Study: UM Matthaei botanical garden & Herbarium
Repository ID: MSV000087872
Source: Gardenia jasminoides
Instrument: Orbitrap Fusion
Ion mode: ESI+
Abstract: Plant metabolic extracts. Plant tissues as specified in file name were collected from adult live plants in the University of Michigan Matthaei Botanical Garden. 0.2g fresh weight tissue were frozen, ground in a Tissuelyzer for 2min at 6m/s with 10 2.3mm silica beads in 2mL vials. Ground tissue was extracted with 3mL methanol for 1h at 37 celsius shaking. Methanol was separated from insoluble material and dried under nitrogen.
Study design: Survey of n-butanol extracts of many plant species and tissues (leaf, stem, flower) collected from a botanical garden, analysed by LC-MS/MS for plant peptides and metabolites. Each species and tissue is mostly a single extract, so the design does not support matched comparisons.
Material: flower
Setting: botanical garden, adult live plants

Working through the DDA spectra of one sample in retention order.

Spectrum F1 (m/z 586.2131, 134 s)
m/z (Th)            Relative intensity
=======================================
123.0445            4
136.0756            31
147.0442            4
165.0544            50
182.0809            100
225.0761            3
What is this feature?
Tentative composition C26H36NO14+. Class: Carboxylic acids and derivatives. Estimated probability 0.87.
Peak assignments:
- 182.0809: C9H12NO3+
- 165.0544: C9H9O3+
- 147.0442: C9H7O2+
- 136.0756: C8H10NO+
- 123.0445: C7H7O2+

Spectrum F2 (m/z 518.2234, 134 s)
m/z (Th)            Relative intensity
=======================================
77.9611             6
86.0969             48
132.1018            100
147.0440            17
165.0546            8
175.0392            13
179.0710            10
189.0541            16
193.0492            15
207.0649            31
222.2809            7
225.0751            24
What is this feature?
Ion formula C23H36NO12+; adduct and structure open. Class: Prenol lipids. Estimated probability 0.99.
Peak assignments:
- 225.0751: C11H13O5+
- 207.0649: C11H11O4+
- 193.0492: C10H9O4+
- 189.0541: C11H9O3+
- 179.0710: C10H11O3+
- 175.0392: C10H7O3+
- 165.0546: C9H9O3+
- 147.0440: C9H7O2+
- 132.1018: C6H14NO2+
- 86.0969: C5H12N+

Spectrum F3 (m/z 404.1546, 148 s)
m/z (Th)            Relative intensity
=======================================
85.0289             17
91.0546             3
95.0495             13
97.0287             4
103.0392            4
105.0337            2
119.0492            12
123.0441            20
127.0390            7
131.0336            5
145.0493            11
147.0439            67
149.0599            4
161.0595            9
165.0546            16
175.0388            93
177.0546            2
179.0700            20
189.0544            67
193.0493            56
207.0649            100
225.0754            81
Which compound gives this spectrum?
C17H26NO10+; most likely C17H22O10 as [M+NH4]+. No structure assigned. Class: Prenol lipids. Estimated probability 0.99.
Peak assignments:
- 225.0754: C11H13O5+ (loss of C6H13NO5)
- 207.0649: C11H11O4+ (loss of C6H15NO6)
- 193.0493: C10H9O4+
- 189.0544: C11H9O3+
- 179.0700: C10H11O3+
- 175.0388: C10H7O3+
- 165.0546: C9H9O3+
- 161.0595: C10H9O2+
- 149.0599: C9H9O2+
- 147.0439: C9H7O2+
- 145.0493: C6H9O4+
- 131.0336: C5H7O4+
- 127.0390: C6H7O3+
- 123.0441: C7H7O2+
- 119.0492: C8H7O+
- 97.0287: C5H5O2+
- 95.0495: C6H7O+
- 85.0289: C4H5O2+
Candidates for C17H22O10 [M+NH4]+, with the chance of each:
- 21% COC(=O)C1=COC(OC2OC(CO)C(O)C(O)C2O)C2C(C=O)=CCC12
- 13% COC(=O)C1=COC(OC2OC(CO)C(O)C(O)C2O)C2C1C=CC21CO1 (in silico)
- 66% not listed

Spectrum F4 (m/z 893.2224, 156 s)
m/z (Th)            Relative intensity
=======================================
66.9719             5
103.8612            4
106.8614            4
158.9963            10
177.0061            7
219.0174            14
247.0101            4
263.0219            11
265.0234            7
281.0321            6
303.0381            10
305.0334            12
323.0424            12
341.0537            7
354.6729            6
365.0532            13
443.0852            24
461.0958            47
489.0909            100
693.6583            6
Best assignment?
Unknown.

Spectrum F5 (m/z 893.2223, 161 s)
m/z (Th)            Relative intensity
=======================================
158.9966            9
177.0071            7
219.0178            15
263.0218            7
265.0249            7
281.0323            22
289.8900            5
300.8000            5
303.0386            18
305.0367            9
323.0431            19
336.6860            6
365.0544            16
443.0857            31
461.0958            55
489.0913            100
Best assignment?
Unassigned.

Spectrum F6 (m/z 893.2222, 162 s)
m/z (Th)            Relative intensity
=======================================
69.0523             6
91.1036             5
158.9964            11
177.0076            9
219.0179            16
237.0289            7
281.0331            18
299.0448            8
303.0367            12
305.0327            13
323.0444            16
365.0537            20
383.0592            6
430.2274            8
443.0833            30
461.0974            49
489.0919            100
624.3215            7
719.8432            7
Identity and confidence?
Not annotated.

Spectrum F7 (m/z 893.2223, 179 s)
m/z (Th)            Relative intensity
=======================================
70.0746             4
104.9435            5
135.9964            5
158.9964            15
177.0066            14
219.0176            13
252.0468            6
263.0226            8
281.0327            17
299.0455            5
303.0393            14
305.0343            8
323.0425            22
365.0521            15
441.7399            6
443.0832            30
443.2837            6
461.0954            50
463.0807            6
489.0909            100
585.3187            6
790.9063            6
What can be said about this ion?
No confident match or formula.

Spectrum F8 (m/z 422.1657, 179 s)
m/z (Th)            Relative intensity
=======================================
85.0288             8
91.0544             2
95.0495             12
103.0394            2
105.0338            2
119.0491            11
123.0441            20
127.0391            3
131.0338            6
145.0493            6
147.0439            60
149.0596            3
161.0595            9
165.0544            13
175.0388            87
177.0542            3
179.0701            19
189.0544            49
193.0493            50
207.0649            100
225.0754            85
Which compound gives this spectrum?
[M+NH4]+ of gardenoside (C17H24O11); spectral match. COC(=O)C1=COC(OC2OC(CO)C(O)C(O)C2O)C2C1C=CC2(O)CO The isomer Feretoside (COC(=O)C1=COC(OC2OC(CO)C(O)C(O)C2O)C2C(CO)=CC(O)C12) fits about as well. Compound class: Prenol lipids.
Peak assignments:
- 225.0754: C11H13O5+ (loss of C6H15NO6)
- 207.0649: C11H11O4+
- 193.0493: C10H9O4+
- 189.0544: C11H9O3+
- 179.0701: C10H11O3+
- 175.0388: C10H7O3+
- 165.0544: C9H9O3+
- 161.0595: C10H9O2+
- 147.0439: C9H7O2+
- 145.0493: C6H9O4+
- 131.0338: C5H7O4+
- 123.0441: C7H7O2+
- 95.0495: C6H7O+
- 85.0288: C4H5O2+

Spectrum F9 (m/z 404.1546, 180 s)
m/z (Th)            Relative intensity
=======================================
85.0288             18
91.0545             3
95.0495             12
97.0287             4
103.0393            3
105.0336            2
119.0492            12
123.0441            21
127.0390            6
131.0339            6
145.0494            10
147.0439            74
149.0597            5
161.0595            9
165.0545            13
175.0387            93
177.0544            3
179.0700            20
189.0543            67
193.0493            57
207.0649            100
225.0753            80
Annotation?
C17H26NO10+; most likely C17H22O10 as [M+NH4]+. No structure assigned. Class: Prenol lipids. Estimated probability 0.99.
Peak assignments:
- 225.0753: C11H13O5+ (loss of C6H13NO5)
- 207.0649: C11H11O4+ (loss of C6H15NO6)
- 193.0493: C10H9O4+
- 189.0543: C11H9O3+
- 179.0700: C10H11O3+
- 175.0387: C10H7O3+
- 165.0545: C9H9O3+
- 161.0595: C10H9O2+
- 149.0597: C9H9O2+
- 147.0439: C9H7O2+
- 145.0494: C6H9O4+
- 131.0339: C5H7O4+
- 127.0390: C6H7O3+
- 123.0441: C7H7O2+
- 119.0492: C8H7O+
- 97.0287: C5H5O2+
- 95.0495: C6H7O+
- 85.0288: C4H5O2+
Candidates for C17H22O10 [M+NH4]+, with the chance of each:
- 21% COC(=O)C1=COC(OC2OC(CO)C(O)C(O)C2O)C2C(C=O)=CCC12
- 13% COC(=O)C1=COC(OC2OC(CO)C(O)C(O)C2O)C2C1C=CC21CO1 (in silico)
- 66% not listed

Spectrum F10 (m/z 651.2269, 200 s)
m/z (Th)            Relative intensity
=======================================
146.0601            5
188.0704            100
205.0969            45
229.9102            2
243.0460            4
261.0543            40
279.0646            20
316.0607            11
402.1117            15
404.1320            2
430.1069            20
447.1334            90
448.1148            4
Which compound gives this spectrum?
Unknown.

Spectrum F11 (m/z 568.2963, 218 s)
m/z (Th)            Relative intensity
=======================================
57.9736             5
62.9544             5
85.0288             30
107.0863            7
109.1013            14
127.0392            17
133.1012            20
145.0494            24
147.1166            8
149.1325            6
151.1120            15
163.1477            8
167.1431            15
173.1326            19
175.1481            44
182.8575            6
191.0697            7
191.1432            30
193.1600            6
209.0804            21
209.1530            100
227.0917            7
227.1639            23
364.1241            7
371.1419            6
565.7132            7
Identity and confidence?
C25H46NO13+; most likely C25H42O13 as [M+NH4]+. No structure assigned. Estimated probability 0.94.
Peak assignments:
- 364.1241: C14H22NO10+
- 227.1639: C13H23O3+
- 227.0917: C11H15O5+
- 209.1530: C13H21O2+
- 209.0804: C11H13O4+
- 191.1432: C13H19O+
- 191.0697: C11H11O3+
- 175.1481: C13H19+
- 173.1326: C13H17+
- 167.1431: C11H19O+
- 163.1477: C12H19+
- 151.1120: C10H15O+
- 149.1325: C11H17+
- 147.1166: C11H15+
- 145.0494: C6H9O4+
- 133.1012: C10H13+
- 127.0392: C6H7O3+
- 109.1013: C8H13+
- 107.0863: C8H11+
- 85.0288: C4H5O2+

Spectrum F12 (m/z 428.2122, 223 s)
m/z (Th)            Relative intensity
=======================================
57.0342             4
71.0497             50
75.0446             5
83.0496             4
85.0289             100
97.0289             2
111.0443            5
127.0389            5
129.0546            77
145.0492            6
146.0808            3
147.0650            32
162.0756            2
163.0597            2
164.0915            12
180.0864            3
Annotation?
C17H34NO11+; most likely C17H30O11 as [M+NH4]+. No structure assigned. Estimated probability 0.98.
Peak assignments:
- 164.0915: C6H14NO4+
- 147.0650: C6H11O4+
- 145.0492: C6H9O4+
- 129.0546: C6H9O3+
- 127.0389: C6H7O3+
- 111.0443: C6H7O2+
- 85.0289: C4H5O2+
- 83.0496: C5H7O+
- 75.0446: C3H7O2+
- 71.0497: C4H7O+
- 57.0342: C3H5O+

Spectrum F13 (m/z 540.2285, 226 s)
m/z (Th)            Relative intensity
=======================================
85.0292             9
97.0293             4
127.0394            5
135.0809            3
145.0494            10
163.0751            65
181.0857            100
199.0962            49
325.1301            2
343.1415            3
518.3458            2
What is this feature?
C22H38NO14+; most likely C22H34O14 as [M+NH4]+. No structure assigned. Class: Prenol lipids. Estimated probability 0.97.
Peak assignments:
- 199.0962: C10H15O4+
- 181.0857: C10H13O3+
- 163.0751: C10H11O2+
- 145.0494: C6H9O4+
- 127.0394: C6H7O3+
- 85.0292: C4H5O2+
Candidates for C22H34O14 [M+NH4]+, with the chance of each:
- 17% CC1CCC2C(C(=O)OC3OC(CO)C(O)C(O)C3O)=COC(OC3OC(CO)C(O)C(O)C3O)C12
- 11% CC1CCC2C(C(=O)O)=COC(OC3OC(COC4OC(CO)C(O)C(O)C4O)C(O)C(O)C3O)C12
- 72% not listed

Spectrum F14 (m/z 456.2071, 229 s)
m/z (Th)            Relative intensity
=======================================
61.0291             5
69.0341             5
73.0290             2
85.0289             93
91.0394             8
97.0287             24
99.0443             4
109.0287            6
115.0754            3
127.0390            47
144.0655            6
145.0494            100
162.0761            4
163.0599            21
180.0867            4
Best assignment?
C18H34NO12+; most likely C18H30O12 as [M+NH4]+. No structure assigned. Class: Fatty Acyls. Estimated probability 0.96.
Peak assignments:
- 163.0599: C6H11O5+
- 162.0761: C6H12NO4+
- 145.0494: C6H9O4+
- 127.0390: C6H7O3+
- 109.0287: C6H5O2+
- 97.0287: C5H5O2+
- 91.0394: C3H7O3+
- 85.0289: C4H5O2+
- 69.0341: C4H5O+
- 61.0291: C2H5O2+

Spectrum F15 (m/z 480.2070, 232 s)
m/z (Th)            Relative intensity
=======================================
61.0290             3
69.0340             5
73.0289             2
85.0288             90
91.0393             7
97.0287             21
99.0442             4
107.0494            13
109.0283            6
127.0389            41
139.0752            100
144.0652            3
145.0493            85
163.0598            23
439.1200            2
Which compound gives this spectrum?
C20H34NO12+; most likely C20H30O12 as [M+NH4]+. No structure assigned. Estimated probability 1.00.
Peak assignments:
- 163.0598: C6H11O5+
- 145.0493: C6H9O4+
- 139.0752: C8H11O2+
- 127.0389: C6H7O3+
- 109.0283: C6H5O2+
- 107.0494: C7H7O+
- 97.0287: C5H5O2+
- 91.0393: C3H7O3+
- 85.0288: C4H5O2+
- 69.0340: C4H5O+
Candidates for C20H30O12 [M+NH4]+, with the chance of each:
- 16% COc1cc(C)ccc1OC1OC(COC2OC(CO)C(O)C(O)C2O)C(O)C(O)C1O (in silico)
- 3% Cc1cc(OC2OC(CO)C(O)C(O)C2O)c(OC2OC(CO)C(O)C(O)C2O)cc1C
- 81% not listed

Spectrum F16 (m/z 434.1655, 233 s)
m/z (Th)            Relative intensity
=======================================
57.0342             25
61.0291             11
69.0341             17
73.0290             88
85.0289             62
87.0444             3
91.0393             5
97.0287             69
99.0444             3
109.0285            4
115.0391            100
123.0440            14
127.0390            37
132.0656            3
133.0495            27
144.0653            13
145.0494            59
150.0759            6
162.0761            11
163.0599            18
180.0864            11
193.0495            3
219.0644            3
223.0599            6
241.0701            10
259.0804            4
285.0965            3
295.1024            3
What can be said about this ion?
C18H28NO11+; most likely C18H24O11 as [M+NH4]+. No structure assigned. Class: Organooxygen compounds. Estimated probability 1.00.
Peak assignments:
- 259.0804: C11H15O7+ (loss of C7H13NO4)
- 241.0701: C11H13O6+ (loss of C7H15NO5)
- 223.0599: C11H11O5+
- 180.0864: C6H14NO5+
- 163.0599: C6H11O5+
- 162.0761: C6H12NO4+
- 150.0759: C5H12NO4+
- 145.0494: C6H9O4+
- 133.0495: C5H9O4+
- 127.0390: C6H7O3+
- 123.0440: C7H7O2+
- 115.0391: C5H7O3+
- 97.0287: C5H5O2+
- 91.0393: C3H7O3+
- 85.0289: C4H5O2+
- 73.0290: C3H5O2+
- 69.0341: C4H5O+
- 61.0291: C2H5O2+
- 57.0342: C3H5O+
Candidates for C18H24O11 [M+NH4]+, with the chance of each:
- 49% O=C(OC1OC(COC2OCC(O)C(O)C2O)C(O)C(O)C1O)c1ccccc1
- 7% Paeonicluside, O=Cc1ccccc1OC1OC(COC2OCC(O)C(O)C2O)C(O)C(O)C1O
- 44% not listed

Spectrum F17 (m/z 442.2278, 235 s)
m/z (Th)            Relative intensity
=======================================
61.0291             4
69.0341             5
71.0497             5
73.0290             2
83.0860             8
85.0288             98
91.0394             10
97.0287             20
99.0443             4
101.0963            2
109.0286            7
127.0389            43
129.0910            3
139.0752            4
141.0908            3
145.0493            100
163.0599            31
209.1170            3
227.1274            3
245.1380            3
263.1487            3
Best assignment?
C18H36NO11+; most likely C18H32O11 as [M+NH4]+. No structure assigned. Class: Fatty Acyls. Estimated probability 0.99.
Peak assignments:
- 163.0599: C6H11O5+
- 145.0493: C6H9O4+
- 127.0389: C6H7O3+
- 109.0286: C6H5O2+
- 97.0287: C5H5O2+
- 91.0394: C3H7O3+
- 85.0288: C4H5O2+
- 83.0860: C6H11+
- 71.0497: C4H7O+
- 69.0341: C4H5O+

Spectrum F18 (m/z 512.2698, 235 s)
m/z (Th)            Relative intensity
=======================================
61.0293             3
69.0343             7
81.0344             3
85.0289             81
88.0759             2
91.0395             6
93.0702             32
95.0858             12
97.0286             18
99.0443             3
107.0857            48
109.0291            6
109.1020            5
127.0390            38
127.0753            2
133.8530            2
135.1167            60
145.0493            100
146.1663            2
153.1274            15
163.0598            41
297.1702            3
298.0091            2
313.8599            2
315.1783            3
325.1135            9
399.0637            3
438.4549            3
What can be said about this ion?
C22H42NO12+; most likely C22H38O12 as [M+NH4]+. No structure assigned. Class: Prenol lipids. Estimated probability 0.96.
Peak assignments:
- 325.1135: C12H21O10+ (loss of C10H21NO2)
- 163.0598: C6H11O5+
- 153.1274: C10H17O+
- 145.0493: C6H9O4+
- 135.1167: C10H15+
- 127.0390: C6H7O3+
- 109.1020: C8H13+
- 109.0291: C6H5O2+
- 107.0857: C8H11+
- 97.0286: C5H5O2+
- 95.0858: C7H11+
- 93.0702: C7H9+
- 91.0395: C3H7O3+
- 85.0289: C4H5O2+
- 69.0343: C4H5O+

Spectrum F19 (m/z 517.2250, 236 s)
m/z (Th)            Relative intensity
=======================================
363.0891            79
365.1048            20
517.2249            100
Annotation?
C22H38NaO12+; most likely C22H38O12 as [M+Na]+. No structure assigned. Estimated probability 0.99.
Peak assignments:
- 517.2249: precursor
- 365.1048: C12H22NaO11+ (loss of C10H16O)
- 363.0891: C12H20NaO11+ (loss of C10H18O)

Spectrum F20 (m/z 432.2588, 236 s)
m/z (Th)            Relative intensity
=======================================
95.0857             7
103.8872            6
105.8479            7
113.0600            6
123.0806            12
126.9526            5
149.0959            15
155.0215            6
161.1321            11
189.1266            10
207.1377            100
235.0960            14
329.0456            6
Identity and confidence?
C21H38NO8+; most likely C21H34O8 as [M+NH4]+. No structure assigned. Estimated probability 0.90.
Peak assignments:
- 235.0960: C13H15O4+ (loss of C8H23NO4)
- 207.1377: C13H19O2+
- 189.1266: C13H17O+
- 161.1321: C12H17+
- 149.0959: C10H13O+
- 123.0806: C8H11O+
- 113.0600: C6H9O2+
- 95.0857: C7H11+

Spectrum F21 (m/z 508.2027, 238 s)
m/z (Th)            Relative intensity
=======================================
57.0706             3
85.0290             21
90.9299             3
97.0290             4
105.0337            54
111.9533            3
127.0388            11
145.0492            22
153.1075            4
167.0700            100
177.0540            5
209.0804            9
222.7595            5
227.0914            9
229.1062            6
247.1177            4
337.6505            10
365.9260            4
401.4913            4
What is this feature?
C21H34NO13+; most likely C21H30O13 as [M+NH4]+. No structure assigned. Estimated probability 0.96.
Peak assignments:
- 247.1177: C11H19O6+
- 229.1062: C11H17O5+
- 227.0914: C11H15O5+
- 209.0804: C11H13O4+
- 177.0540: C10H9O3+
- 167.0700: C9H11O3+
- 145.0492: C6H9O4+
- 127.0388: C6H7O3+
- 105.0337: C7H5O+
- 97.0290: C5H5O2+
- 85.0290: C4H5O2+
Candidates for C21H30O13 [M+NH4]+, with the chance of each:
- 6% Tectoruside, COc1cc(C(C)=O)ccc1OC1OC(COC2OC(CO)C(O)C(O)C2O)C(O)C(O)C1O
- 4% COc1cc(C(C)=O)ccc1OC1OC(CO)C(O)C(O)C1OC1OC(CO)C(O)C(O)C1O
- 90% not listed

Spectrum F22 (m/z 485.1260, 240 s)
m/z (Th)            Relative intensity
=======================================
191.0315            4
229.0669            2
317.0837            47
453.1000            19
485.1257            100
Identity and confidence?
C19H26NaO13+; most likely C19H26O13 as [M+Na]+. No structure assigned. Estimated probability 0.92.
Peak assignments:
- 485.1257: precursor
- 453.1000: C18H22NaO12+ (loss of CH4O)
- 317.0837: C11H18NaO9+ (loss of C8H8O4)
- 191.0315: C8H8NaO4+
